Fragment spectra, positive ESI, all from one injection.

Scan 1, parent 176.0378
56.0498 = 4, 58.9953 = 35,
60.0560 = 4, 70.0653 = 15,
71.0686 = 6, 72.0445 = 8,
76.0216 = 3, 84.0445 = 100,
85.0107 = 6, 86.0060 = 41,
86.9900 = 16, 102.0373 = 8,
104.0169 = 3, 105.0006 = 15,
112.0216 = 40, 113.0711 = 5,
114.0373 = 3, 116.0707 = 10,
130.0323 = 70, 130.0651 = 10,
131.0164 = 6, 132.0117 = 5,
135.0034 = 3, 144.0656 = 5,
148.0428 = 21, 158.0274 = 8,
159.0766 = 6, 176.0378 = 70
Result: Ion formula C6H10NO3S+; adduct and structure open. Retention 31 s.
Chance of each structure: 0.13 2-acetyl-1,3-thiazolidine-4-carboxylic acid, CC(=O)C1NC(C(=O)O)CS1 as [M+H]+ | 0.03 Lactoylcysteine, CC(O)C(=O)NC(CS)C(=O)O as [M+H-H2O]+ | 0.84 not listed

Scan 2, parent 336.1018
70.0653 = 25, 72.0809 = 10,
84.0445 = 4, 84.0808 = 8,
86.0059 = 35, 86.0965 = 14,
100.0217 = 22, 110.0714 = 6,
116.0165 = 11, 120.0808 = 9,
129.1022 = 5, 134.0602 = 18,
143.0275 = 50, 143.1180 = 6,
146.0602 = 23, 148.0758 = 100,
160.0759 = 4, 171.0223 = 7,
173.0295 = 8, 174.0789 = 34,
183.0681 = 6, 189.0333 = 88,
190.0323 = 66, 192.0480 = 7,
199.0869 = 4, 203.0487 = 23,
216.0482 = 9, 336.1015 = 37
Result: Fragment formulas: 190.0323 C10H8NOS+, 148.0758 C9H10NO+, 143.0275 C5H7N2OS+. Ion C15H18N3O4S+, likely [M+H]+ of C15H17N3O4S; structure open. Class: Carboxylic acids and derivatives. Retention 132 s.
Chance of each structure for C15H17N3O4S [M+H]+: 0.23 O=C(O)CNC(=O)C1CSC(Cc2c[nH]c3ccc(O)cc23)N1 (in silico) | 0.77 not listed

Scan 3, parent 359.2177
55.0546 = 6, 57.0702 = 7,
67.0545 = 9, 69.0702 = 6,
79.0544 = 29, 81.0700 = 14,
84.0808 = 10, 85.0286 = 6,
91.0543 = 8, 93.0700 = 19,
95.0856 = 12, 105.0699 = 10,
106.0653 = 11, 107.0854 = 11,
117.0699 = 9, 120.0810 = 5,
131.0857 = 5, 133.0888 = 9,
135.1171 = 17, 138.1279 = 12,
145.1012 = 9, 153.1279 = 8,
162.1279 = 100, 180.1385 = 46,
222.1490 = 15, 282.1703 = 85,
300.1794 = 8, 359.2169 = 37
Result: Ion C17H31N2O6+, likely [M+NH4]+ of C17H27NO6; structure open. Retention 166 s.

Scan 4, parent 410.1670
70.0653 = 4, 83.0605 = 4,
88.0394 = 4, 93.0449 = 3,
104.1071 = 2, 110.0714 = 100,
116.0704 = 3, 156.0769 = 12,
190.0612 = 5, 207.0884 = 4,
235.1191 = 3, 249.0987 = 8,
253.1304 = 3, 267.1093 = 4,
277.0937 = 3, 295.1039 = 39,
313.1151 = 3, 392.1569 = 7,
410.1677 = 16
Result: Ion C17H24N5O7+, likely [M+H]+ of C17H23N5O7; structure open. Retention 42 s.
Chance of each structure for C17H23N5O7 [M+H]+: 0.22 CC(=O)NC(CC(=O)O)C(=O)NC(Cc1cnc[nH]1)C(=O)N1CCCC1C(=O)O (in silico) | 0.78 not listed

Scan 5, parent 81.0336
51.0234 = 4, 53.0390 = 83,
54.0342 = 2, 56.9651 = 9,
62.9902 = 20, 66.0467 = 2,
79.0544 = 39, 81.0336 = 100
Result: Ion formula C5H5O+; adduct and structure open. Retention 27 s.

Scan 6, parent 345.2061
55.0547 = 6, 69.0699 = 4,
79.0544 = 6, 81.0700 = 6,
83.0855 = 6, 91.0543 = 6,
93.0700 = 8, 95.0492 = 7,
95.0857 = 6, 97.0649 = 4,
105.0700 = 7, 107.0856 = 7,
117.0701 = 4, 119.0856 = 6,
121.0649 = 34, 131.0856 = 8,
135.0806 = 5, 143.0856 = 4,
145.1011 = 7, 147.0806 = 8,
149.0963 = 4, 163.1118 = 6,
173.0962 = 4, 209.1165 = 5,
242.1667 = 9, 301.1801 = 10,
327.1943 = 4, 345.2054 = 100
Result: Fragments: 301.1801 C19H25O3+, 147.0806 C10H11O+, 131.0856 C10H11+, 121.0649 C8H9O+, 95.0492 C6H7O+, 93.0700 C7H9+. Level 3: related to the [M+H]+ ion of 11-Ketotestosterone, CC12CCC(=O)C=C1CCC1C2C(=O)CC2(C)C(O)CCC12, with +C2H2O (+42.0106 Da). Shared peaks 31, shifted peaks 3. Likely C21H28O4, observed as [M+H]+. The scaffold is a hypothesis. Retention 157 s.

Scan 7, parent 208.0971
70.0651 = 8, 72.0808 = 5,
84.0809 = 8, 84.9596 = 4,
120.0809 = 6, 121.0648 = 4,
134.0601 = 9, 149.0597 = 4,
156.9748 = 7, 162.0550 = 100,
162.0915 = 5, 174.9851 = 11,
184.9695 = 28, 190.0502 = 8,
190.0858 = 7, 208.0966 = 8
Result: Fragments: 162.0550 C9H8NO2+, 134.0601 C8H8NO+, 70.0651 C4H8N+. Ion C11H14NO3+, likely [M+H]+ of C11H13NO3; structure open. Retention 120 s.
Chance of each structure for C11H13NO3 [M+H]+: 0.24 N-acetylphenylalanine, CC(=O)NC(Cc1ccccc1)C(=O)O | 0.04 ethyl 2-acetamidobenzoate, CCOC(=O)c1ccccc1NC(C)=O | 0.72 not listed

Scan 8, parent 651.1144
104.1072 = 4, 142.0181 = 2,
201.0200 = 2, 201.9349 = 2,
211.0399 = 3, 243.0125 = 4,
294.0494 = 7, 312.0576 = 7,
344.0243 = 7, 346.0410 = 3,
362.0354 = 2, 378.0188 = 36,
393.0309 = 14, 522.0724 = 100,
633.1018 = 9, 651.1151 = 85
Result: Level 4: C21H25F3N2O18 | [M+H]+. Retention 24 s.

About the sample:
Organism: Mus musculus
MS platform: Q Exactive
Setting: 2.5 cm from anus
Health: healthy
Method: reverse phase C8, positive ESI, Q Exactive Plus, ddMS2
Material: large intestine tissue
Time: 12 days post infection
Treatment: uninfected control
Title: Mice GIMap Large-Intestine Positive
